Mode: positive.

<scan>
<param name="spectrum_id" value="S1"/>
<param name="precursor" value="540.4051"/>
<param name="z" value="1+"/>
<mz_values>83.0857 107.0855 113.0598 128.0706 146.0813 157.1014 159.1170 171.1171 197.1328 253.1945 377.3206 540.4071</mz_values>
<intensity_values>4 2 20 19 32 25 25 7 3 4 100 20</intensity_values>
<assignment>"" "" "C6H9O2+" "C6H10NO2+" "C6H12NO3+" "C12H13+" "C12H15+" "C13H15+" "" "C19H25+" "C28H41+" "C34H54NO4+ (precursor)"</assignment>
</scan>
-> Best ion formula, uncertain: C34H54NO4+. Class: Steroids and steroid derivatives. Confidence 0.87. RT 1221 s.

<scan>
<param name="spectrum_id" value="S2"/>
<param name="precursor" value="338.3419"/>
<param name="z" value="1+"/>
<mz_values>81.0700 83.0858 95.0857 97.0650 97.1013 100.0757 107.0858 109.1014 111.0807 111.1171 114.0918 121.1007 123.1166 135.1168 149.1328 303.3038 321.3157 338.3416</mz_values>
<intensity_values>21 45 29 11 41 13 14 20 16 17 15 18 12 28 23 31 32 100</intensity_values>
<assignment>"C6H9+" "C6H11+" "C7H11+" "C6H9O+" "C7H13+" "C5H10NO+" "C8H11+" "C8H13+" "C7H11O+" "C8H15+" "C6H12NO+" "C9H13+" "C9H15+" "C10H15+" "C11H17+" "C22H39+ loss of H2O + NH3" "C22H41O+ loss of NH3" "C22H44NO+ (precursor)"</assignment>
</scan>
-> C22H44NO+; most likely C22H43NO as [M+H]+. No structure assigned. Class: Fatty Acyls. Confidence 0.94. RT 1226 s.

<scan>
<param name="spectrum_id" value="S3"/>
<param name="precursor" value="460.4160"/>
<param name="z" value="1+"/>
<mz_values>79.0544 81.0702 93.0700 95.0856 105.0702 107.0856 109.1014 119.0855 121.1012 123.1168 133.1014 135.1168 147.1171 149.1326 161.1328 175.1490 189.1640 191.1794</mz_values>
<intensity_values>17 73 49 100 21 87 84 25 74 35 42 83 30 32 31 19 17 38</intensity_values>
<assignment>"C6H7+" "C6H9+" "C7H9+" "C7H11+" "C8H9+" "C8H11+" "C8H13+" "C9H11+" "C9H13+" "C9H15+" "C10H13+" "C10H15+" "C11H15+" "C11H17+" "C12H17+" "C13H19+" "C14H21+" "C14H23+"</assignment>
</scan>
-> C30H54NO2+; most likely C30H50O2 as [M+NH4]+. No structure assigned. Class: Prenol lipids. Confidence 0.95. RT 1226 s.
Candidates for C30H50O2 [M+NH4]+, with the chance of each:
- diepoxysqualene, CC(=CCCC=C(C)CCC=C(C)CCC1OC1(C)C)CCC=C(C)CCC1OC1(C)C: 0.20
- CC(=CCCC=C(C)CCC1OC1(C)C)CCC=C(C)CCC=C(C)CCC1OC1(C)C: 0.03
- not listed: 0.77

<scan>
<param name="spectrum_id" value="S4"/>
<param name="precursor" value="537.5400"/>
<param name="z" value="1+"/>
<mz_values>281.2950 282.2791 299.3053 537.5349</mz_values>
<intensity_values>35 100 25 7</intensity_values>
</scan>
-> Not annotated. RT 1227 s.

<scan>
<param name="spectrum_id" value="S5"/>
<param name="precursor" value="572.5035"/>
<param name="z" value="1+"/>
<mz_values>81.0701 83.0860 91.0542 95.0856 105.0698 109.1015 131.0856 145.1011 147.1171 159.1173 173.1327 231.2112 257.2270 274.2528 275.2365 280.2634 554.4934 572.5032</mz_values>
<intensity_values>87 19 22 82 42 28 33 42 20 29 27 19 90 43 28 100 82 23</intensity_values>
<assignment>"C6H9+" "C6H11+" "C7H7+" "C7H11+" "C8H9+" "C8H13+" "C10H11+" "C11H13+" "C11H15+" "C12H15+" "C13H17+" "C17H27+" "C19H29+" "C19H32N+" "C19H31O+" "C18H34NO+" "C37H64NO2+ loss of H2O" "C37H66NO3+ (precursor)"</assignment>
</scan>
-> Best ion formula, uncertain: C37H66NO3+. Confidence 0.78. RT 1229 s.

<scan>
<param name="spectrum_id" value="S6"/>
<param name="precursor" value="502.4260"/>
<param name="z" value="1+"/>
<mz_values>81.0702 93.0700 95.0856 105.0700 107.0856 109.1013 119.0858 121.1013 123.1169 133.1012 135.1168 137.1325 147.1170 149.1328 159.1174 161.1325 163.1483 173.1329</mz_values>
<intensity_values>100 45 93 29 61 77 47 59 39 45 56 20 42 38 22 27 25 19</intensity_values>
<assignment>"C6H9+" "C7H9+" "C7H11+" "C8H9+" "C8H11+" "C8H13+" "C9H11+" "C9H13+" "C9H15+" "C10H13+" "C10H15+" "C10H17+" "C11H15+" "C11H17+" "C12H15+" "C12H17+" "C12H19+" "C13H17+"</assignment>
</scan>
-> The ion is C32H56NO3+. Confidence 1.00. RT 1235 s.

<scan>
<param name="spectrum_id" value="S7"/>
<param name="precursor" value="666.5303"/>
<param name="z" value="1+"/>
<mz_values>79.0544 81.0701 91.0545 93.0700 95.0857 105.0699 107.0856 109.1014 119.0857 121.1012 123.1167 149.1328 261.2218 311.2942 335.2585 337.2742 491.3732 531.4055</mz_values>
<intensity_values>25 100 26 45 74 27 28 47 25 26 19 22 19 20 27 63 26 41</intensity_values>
<assignment>"C6H7+" "C6H9+" "C7H7+" "C7H9+" "C7H11+" "C8H9+" "C8H11+" "C8H13+" "C9H11+" "C9H13+" "C9H15+" "C11H17+" "C18H29O+" "C20H39O2+" "C21H35O3+" "C21H37O3+" "C30H51O5+" ""</assignment>
</scan>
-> C39H72NO7+ fits the precursor and fragments; [M+NH4]+ of C39H68O7. Structure not assigned. RT 1236 s.

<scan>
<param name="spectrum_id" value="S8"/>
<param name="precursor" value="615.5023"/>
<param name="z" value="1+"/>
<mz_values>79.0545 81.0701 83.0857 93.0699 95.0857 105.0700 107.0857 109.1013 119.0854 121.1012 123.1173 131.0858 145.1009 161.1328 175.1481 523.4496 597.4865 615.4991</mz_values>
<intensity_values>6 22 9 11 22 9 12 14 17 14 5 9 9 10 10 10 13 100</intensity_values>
<assignment>"C6H7+" "C6H9+" "C6H11+" "C7H9+" "C7H11+" "C8H9+" "C8H11+" "C8H13+" "C9H11+" "C9H13+" "C9H15+" "C10H11+" "C11H13+" "C12H17+" "C13H19+" "C36H59O2+ loss of C3H8O3" "C39H65O4+ loss of H2O" "C39H67O5+ (precursor)"</assignment>
</scan>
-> C39H67O5+; most likely C39H66O5 as [M+H]+. No structure assigned. Class: Glycerolipids. Confidence 0.92. RT 1242 s.

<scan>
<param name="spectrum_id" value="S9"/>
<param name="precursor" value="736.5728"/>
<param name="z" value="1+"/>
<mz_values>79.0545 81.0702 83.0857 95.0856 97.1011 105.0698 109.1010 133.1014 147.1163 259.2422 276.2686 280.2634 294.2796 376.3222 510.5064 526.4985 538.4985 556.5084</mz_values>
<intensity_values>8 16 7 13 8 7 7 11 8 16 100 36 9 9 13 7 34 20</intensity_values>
<assignment>"C6H7+" "C6H9+" "C6H11+" "C7H11+" "C7H13+" "C8H9+" "C8H13+" "C10H13+" "C11H15+" "C19H31+" "C19H34N+" "C18H34NO+" "C19H36NO+" "C24H42NO2+" "" "C36H64NO+" "C37H64NO+" "C37H66NO2+"</assignment>
</scan>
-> C43H78NO8+; most likely C43H77NO8 as [M+H]+. No structure assigned. Confidence 0.93. RT 1246 s.

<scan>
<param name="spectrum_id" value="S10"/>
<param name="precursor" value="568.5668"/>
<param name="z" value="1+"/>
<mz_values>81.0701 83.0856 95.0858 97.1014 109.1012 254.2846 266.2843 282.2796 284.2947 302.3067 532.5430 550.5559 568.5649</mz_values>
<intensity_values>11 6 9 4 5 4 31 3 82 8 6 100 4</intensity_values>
<assignment>"" "" "C7H11+" "C7H13+" "C8H13+" "C17H36N+" "C18H36N+" "" "C18H38NO+" "C18H40NO2+" "" "C36H72NO2+ loss of H2O" "C36H74NO3+ (precursor)"</assignment>
</scan>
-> Lipid Cer 36:0;O2 (C36H73NO3, [M+H]+), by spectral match. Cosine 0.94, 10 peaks. RT 1247 s.

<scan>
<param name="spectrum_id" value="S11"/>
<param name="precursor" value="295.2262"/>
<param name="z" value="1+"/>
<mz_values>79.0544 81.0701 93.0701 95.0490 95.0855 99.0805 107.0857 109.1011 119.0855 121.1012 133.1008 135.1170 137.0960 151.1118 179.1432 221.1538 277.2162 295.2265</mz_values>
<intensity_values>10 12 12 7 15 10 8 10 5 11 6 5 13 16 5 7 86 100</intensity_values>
<assignment>"C6H7+" "C6H9+" "C7H9+" "C6H7O+" "C7H11+" "C6H11O+" "C8H11+" "C8H13+" "C9H11+" "C9H13+" "C10H13+" "C10H15+" "C9H13O+" "C10H15O+" "C12H19O+" "C14H21O2+ loss of C4H10O" "C18H29O2+ loss of H2O" "C18H31O3+ (precursor)"</assignment>
</scan>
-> The ion is C18H31O3+. Confidence 1.00. RT 1248 s.

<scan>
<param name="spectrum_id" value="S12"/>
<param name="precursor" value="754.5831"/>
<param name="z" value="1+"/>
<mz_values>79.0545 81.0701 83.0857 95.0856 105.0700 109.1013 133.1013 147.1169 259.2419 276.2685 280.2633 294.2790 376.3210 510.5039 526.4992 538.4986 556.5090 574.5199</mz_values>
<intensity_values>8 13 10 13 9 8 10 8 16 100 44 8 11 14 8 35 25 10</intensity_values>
<assignment>"C6H7+" "C6H9+" "C6H11+" "C7H11+" "C8H9+" "C8H13+" "C10H13+" "C11H15+" "C19H31+" "C19H34N+" "C18H34NO+" "C19H36NO+" "C24H42NO2+" "C36H64N+" "C36H64NO+" "" "C37H66NO2+" "C37H68NO3+"</assignment>
</scan>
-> C43H80NO9+; most likely C43H79NO9 as [M+H]+. No structure assigned. Confidence 0.92. RT 1250 s.

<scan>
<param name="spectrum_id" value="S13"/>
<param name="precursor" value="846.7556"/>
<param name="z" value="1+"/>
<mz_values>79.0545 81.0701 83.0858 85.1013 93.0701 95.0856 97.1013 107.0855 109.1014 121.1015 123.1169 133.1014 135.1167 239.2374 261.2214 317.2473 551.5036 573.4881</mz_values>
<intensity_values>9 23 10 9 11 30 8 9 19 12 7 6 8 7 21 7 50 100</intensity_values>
<assignment>"C6H7+" "C6H9+" "C6H11+" "C6H13+" "C7H9+" "C7H11+" "C7H13+" "C8H11+" "C8H13+" "C9H13+" "C9H15+" "C10H13+" "C10H15+" "C16H31O+" "C18H29O+" "C21H33O2+" "C35H67O4+" "C37H65O4+"</assignment>
</scan>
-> Lipid: TG 50:3 (C53H96O6, [M+NH4]+). RT 1254 s.

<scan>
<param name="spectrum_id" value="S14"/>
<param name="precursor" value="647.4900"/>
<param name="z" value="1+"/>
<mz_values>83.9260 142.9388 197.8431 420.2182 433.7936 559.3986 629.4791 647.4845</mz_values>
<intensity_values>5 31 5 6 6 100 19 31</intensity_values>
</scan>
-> Unassigned. RT 1254 s.

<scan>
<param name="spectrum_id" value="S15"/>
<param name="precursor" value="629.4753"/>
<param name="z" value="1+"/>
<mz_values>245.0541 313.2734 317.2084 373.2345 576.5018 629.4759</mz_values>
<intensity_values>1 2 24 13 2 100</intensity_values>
<assignment>"" "C19H37O3+" "C18H30NaO3+" "C21H34NaO4+" "" "C37H66NaO6+ (precursor)"</assignment>
</scan>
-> Best ion formula, uncertain: C37H66NaO6+. RT 1267 s.

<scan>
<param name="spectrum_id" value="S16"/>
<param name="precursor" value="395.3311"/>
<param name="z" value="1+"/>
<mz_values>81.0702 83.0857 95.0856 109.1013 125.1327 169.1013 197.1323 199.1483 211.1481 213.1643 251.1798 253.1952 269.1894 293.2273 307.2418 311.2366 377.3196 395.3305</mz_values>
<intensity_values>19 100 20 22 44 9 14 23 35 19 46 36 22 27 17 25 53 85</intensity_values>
<assignment>"C6H9+" "C6H11+" "C7H11+" "C8H13+" "C9H17+" "C13H13+" "C15H17+" "C15H19+" "C16H19+" "C16H21+" "C19H23+" "C19H25+" "C19H25O+" "C22H29+" "C23H31+ loss of C5H12O" "C22H31O+ loss of C6H12" "C28H41+ loss of H2O" "C28H43O+ (precursor)"</assignment>
</scan>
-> The ion is C28H43O+. Class: Steroids and steroid derivatives. Confidence 1.00. RT 1268 s.

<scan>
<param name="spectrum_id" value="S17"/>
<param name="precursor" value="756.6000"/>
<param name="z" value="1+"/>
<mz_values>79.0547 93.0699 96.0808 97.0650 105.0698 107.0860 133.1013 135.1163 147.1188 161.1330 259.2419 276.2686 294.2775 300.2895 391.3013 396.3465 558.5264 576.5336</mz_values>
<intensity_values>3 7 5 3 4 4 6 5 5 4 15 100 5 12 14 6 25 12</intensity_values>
<assignment>"" "C7H9+" "C6H10N+" "" "" "" "C10H13+" "C10H15+" "" "" "C19H31+" "C19H34N+" "" "C18H38NO2+" "C28H39O+" "C24H46NO3+" "C37H68NO2+" "C37H70NO3+"</assignment>
</scan>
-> C43H82NO9+; most likely C43H81NO9 as [M+H]+. No structure assigned. Confidence 0.97. RT 1273 s.

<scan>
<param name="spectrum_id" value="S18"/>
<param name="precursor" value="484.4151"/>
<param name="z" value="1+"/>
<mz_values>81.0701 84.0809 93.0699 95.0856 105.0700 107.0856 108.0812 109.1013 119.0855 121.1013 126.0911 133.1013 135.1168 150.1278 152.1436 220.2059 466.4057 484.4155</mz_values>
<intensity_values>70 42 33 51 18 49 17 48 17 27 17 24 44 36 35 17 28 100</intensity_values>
<assignment>"C6H9+" "C5H10N+" "C7H9+" "C7H11+" "C8H9+" "C8H11+" "C7H10N+" "C8H13+" "C9H11+" "C9H13+" "C7H12NO+" "C10H13+" "C10H15+" "C10H16N+" "C10H18N+" "C15H26N+" "C32H52NO+ loss of H2O" "C32H54NO2+ (precursor)"</assignment>
</scan>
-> The ion is C32H54NO2+. Class: Prenol lipids. Confidence 1.00. RT 1274 s.

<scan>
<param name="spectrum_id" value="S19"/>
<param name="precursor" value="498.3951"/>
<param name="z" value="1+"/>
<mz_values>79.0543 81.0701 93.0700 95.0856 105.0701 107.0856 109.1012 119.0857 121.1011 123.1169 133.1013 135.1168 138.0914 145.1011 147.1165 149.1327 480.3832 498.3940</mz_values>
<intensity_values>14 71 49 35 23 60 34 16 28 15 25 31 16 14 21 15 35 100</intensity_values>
<assignment>"C6H7+" "C6H9+" "C7H9+" "C7H11+" "C8H9+" "C8H11+" "C8H13+" "C9H11+" "C9H13+" "C9H15+" "C10H13+" "C10H15+" "C8H12NO+" "C11H13+" "C11H15+" "C11H17+" "C32H50NO2+ loss of H2O" "C32H52NO3+ (precursor)"</assignment>
</scan>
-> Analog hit: Protopanaxatriol | CC(C)=CCCC(C)(O)C1CCC2(C)C1C(O)CC1C3(C)CCC(O)C(C)(C)C3C(O)CC12C | [M+H-2H2O]+ | delta +57.0215 | +C2H3NO. That gives C32H52NO3+. The link is tentative. RT 1275 s.

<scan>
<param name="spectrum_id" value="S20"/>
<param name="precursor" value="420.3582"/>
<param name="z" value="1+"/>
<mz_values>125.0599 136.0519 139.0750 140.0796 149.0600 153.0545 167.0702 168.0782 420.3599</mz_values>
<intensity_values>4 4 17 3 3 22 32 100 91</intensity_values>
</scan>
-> No annotation. RT 1278 s.

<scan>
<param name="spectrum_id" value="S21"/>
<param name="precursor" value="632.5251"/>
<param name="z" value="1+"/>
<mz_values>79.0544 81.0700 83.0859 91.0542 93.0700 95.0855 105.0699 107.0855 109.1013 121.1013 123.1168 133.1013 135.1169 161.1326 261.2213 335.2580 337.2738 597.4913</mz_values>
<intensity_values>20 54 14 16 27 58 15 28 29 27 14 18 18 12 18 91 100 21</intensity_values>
<assignment>"C6H7+" "C6H9+" "C6H11+" "C7H7+" "C7H9+" "C7H11+" "C8H9+" "C8H11+" "C8H13+" "C9H13+" "C9H15+" "C10H13+" "C10H15+" "C12H17+" "C18H29O+" "C21H35O3+" "C21H37O3+" ""</assignment>
</scan>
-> [M+NH4]+ of DG 18:2_18:3, C39H66O5 (rule-based lipid annotation). RT 1282 s.

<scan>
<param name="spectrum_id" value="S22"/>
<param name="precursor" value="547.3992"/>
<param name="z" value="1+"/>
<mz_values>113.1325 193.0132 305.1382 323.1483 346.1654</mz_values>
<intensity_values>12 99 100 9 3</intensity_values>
<assignment>"C8H17+" "C9H5O5+" "C17H21O5+" "C17H23O6+" ""</assignment>
</scan>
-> The ion is C33H55O6+. Class: Benzene and substituted derivatives. Confidence 1.00. RT 1287 s.

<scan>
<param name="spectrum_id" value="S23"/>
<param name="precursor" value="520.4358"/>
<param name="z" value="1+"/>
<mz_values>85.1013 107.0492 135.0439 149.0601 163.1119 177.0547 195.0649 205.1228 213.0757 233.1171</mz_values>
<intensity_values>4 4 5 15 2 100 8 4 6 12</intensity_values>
<assignment>"C6H13+" "C7H7O+" "C8H7O2+" "C9H9O2+" "" "C10H9O3+" "C10H11O4+" "" "" "C14H17O3+"</assignment>
</scan>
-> C32H58NO4+; most likely C32H54O4 as [M+NH4]+. No structure assigned. Confidence 0.93. RT 1288 s.

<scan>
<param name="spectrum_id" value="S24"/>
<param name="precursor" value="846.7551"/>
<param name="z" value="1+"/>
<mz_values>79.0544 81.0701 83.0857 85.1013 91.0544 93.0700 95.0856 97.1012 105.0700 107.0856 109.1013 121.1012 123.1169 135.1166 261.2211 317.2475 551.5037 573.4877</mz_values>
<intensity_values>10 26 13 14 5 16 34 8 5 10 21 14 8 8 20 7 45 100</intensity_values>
<assignment>"C6H7+" "C6H9+" "C6H11+" "C6H13+" "C7H7+" "C7H9+" "C7H11+" "C7H13+" "C8H9+" "C8H11+" "C8H13+" "C9H13+" "C9H15+" "C10H15+" "C18H29O+" "C21H33O2+" "C35H67O4+" "C37H65O4+"</assignment>
</scan>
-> [M+NH4]+ of TG 50:3, C53H96O6 (rule-based lipid annotation). RT 1289 s.

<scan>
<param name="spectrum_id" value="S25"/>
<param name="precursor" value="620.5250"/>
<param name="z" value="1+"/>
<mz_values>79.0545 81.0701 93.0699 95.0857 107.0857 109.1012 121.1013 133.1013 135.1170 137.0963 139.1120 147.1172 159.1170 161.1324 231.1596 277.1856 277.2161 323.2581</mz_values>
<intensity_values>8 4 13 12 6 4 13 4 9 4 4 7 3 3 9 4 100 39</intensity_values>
<assignment>"C6H7+" "" "C7H9+" "C7H11+" "C8H11+" "" "C9H13+" "" "C10H15+" "" "" "C11H15+" "" "" "C12H23O4+" "" "C18H29O2+" "C20H35O3+"</assignment>
</scan>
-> Level 4: C38H66O5 | [M+NH4]+. RT 1292 s.

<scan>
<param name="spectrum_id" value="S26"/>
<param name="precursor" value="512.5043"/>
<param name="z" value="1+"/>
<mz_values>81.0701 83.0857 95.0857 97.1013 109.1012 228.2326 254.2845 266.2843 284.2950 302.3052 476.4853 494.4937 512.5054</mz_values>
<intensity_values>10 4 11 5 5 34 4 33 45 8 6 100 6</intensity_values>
<assignment>"" "" "C7H11+" "C7H13+" "C8H13+" "C14H30NO+" "C17H36N+" "C18H36N+" "C18H38NO+" "C18H40NO2+" "" "C32H64NO2+ loss of H2O" "C32H66NO3+ (precursor)"</assignment>
</scan>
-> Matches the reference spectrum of Cer 32:0;O2: C32H65NO3, ion [M+H]+. (ceramide). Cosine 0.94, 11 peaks. RT 1301 s.

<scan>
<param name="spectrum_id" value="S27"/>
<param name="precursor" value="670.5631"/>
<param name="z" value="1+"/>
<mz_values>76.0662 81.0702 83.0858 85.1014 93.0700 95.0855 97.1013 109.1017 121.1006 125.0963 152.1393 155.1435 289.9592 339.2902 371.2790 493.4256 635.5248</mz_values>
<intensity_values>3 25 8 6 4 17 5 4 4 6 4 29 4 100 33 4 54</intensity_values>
<assignment>"" "C6H9+" "C6H11+" "C6H13+" "C7H9+" "C7H11+" "C7H13+" "" "" "C8H13O+" "" "C10H19O+" "" "C21H39O3+" "C21H39O5+" "" "C39H71O6+ loss of H2O + NH3"</assignment>
</scan>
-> C39H76NO7+; most likely C39H72O7 as [M+NH4]+. No structure assigned. Class: Glycerolipids. Confidence 0.99. RT 1305 s.

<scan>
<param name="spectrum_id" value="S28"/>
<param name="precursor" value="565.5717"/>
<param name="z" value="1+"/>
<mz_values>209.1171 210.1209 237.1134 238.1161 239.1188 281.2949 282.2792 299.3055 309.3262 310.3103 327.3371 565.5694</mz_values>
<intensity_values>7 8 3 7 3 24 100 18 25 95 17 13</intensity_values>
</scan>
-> No confident match or formula. RT 1310 s.

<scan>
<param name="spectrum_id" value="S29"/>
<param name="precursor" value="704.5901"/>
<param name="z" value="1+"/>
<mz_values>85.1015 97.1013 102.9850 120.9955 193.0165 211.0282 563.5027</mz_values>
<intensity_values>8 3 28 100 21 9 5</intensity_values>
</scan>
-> No annotation. RT 1311 s.

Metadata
Source: Fusarium culmorum
Instrument: Q-Exactive
Preparation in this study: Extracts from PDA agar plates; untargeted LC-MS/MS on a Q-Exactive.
Medium: PDA agar
Treatment: monoculture
Project: Fusarium - Serratia Interaction
MassIVE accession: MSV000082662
